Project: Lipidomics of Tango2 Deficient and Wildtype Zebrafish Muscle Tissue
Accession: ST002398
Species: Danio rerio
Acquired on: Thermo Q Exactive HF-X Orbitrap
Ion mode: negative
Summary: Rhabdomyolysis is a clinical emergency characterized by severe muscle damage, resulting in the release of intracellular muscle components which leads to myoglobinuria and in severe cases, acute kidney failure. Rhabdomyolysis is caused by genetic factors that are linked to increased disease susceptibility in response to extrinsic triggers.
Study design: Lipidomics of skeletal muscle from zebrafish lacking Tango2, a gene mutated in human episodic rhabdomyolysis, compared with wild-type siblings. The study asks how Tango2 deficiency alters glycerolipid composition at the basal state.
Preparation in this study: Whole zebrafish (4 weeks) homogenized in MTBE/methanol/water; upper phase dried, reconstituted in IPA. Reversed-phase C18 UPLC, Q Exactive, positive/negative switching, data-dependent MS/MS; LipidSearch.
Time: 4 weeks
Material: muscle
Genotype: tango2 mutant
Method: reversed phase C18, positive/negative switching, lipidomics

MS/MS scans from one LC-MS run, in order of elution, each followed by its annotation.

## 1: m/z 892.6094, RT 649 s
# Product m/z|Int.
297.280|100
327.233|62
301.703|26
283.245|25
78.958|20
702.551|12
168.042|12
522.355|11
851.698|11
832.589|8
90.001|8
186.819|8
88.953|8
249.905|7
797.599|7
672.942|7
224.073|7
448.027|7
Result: Head-group and chain ions give phosphatidylcholine: PC 19:0_22:6, C49H86NO8P, [M+HCOO]-.
Assigned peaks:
224.073 C14H10NO2-
283.245 C21H31-
297.280 C19H37O2-
327.233 C15H36O5P-
832.589 C48H83NO8P- (C2H4O2 lost)

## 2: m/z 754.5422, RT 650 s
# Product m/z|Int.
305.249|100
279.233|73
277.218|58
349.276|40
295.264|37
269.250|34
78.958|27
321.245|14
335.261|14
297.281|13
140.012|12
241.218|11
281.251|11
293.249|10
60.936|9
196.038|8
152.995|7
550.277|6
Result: Fragments are those of a phosphatidylethanolamine. Mass fits PE 37:3, C42H78NO8P, as [M-H]-.
Assigned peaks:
140.012 C2H7NO4P-
196.038 C5H11NO5P-
241.218 C15H29O2-
269.250 C17H33O2-
277.218 C18H29O2-
279.233 C18H31O2-
293.249 C19H33O2-
295.264 C19H35O2-
297.281 C19H37O2-
305.249 C20H33O2-
321.245 C20H33O3-
335.261 C21H35O3-
349.276 C22H37O3-

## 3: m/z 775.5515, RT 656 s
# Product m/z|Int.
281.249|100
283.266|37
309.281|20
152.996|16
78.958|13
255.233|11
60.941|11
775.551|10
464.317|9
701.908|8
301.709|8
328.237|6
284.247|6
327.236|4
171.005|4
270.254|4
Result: Lipid: PG 18:0_18:1 (C42H81O10P, [M-H]-). Double-bond positions are not determined.
Assigned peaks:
152.996 C3H6O5P-
255.233 C16H31O2-
281.249 C18H33O2-
283.266 C18H35O2-
309.281 C20H37O2-
775.551 C42H80O10P- precursor

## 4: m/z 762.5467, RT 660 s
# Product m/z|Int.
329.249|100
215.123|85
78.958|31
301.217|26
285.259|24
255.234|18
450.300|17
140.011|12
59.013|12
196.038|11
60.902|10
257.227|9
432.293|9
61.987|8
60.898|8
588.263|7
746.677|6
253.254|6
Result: Tentative composition C44H77NO7P-.
Assigned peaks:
196.038 C5H11NO5P-
253.254 C17H33O-
255.234 C16H31O2-
285.259 C21H33-
301.217 C20H29O2-
329.249 C22H33O2-
450.300 C22H45NO6P-

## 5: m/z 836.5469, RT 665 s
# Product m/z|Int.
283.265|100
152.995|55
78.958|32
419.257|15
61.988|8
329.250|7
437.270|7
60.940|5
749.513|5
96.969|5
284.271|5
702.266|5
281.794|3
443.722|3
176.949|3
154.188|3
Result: Head-group and chain ions give phosphatidylserine: PS 18:0_22:5, C46H80NO10P, [M-H]-.
Assigned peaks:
96.969 H2O4P-
283.265 C18H35O2-
329.250 C22H33O2-
419.257 C21H40O6P-
